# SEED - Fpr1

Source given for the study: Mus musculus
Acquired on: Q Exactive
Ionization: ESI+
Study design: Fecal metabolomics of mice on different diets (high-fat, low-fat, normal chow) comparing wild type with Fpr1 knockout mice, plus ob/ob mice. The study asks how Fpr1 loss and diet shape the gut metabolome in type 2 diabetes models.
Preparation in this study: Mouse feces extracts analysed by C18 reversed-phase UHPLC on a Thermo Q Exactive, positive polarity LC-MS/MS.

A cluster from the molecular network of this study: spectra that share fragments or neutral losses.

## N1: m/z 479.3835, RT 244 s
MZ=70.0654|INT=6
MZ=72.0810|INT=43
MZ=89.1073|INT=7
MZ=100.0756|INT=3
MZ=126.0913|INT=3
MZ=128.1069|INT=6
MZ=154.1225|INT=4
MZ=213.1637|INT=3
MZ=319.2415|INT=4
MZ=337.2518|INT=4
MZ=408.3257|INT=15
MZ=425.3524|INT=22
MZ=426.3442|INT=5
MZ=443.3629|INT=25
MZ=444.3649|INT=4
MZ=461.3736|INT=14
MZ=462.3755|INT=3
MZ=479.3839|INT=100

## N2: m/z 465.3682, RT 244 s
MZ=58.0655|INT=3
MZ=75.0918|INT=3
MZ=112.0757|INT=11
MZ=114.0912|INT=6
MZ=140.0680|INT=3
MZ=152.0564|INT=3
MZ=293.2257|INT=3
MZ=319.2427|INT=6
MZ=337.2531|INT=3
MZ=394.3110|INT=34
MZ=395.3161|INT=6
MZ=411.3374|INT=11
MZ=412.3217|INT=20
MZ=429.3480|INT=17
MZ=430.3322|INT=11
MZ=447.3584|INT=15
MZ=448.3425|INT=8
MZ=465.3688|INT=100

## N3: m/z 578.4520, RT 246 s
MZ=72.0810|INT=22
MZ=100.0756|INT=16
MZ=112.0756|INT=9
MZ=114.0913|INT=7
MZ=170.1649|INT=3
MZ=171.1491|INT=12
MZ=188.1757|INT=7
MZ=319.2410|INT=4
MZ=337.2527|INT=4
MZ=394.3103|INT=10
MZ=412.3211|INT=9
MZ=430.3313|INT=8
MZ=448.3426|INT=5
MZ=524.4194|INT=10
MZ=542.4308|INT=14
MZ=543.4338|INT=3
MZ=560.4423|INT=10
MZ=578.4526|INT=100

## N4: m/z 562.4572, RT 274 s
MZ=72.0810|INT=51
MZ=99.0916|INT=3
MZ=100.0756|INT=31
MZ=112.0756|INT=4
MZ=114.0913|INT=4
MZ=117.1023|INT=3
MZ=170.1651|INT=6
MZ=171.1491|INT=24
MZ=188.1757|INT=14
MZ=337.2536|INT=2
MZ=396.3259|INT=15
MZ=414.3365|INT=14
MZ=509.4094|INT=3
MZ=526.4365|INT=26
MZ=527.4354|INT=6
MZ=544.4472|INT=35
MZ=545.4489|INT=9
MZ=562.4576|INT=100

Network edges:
N3 vs N2: delta m/z 113.0838, +C6H11NO
N1 vs N2: delta m/z 14.0153, +CH2
N3 vs N4: delta m/z 15.9948, +O

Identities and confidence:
N2: Level 3: C27H48N2O4 | [M+H]+ | 1,3-diaminopropane-CA or isomer | CC(CCC(=O)NCCCN)C1CCC2C3C(O)CC4CC(O)CCC4(C)C3CC(O)C12C
N3: Peaks explained: 560.4423 C33H58N3O4+, 542.4308 C33H56N3O3+, 524.4194 C33H54N3O2+, 171.1491 C9H19N2O+, 100.0756 C5H10NO+, 72.0810 C4H10N+. Ion C33H60N3O5+, likely [M+H]+ of C33H59N3O5; structure open. (p = 0.99)
N1: Neutral losses: H4O2 (two waters) to 443.3629. Neutral formula C28H50N2O4 ([M+H]+); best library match Putrescine-CA, SMILES CC(CCC(=O)NCCCCN)C1CCC2C3C(O)CC4CC(O)CCC4(C)C3CC(O)C12C.
N4: [M+H]+ of C33H59N3O4: N-acetyl-spermidine-CDCA, CC(=O)NCCCCNCCCNC(=O)CCC(C)C1CCC2C3C(O)CC4CC(O)CCC4(C)C3CCC12C, or an isomer much like it. Likely class: Steroids and steroid derivatives.
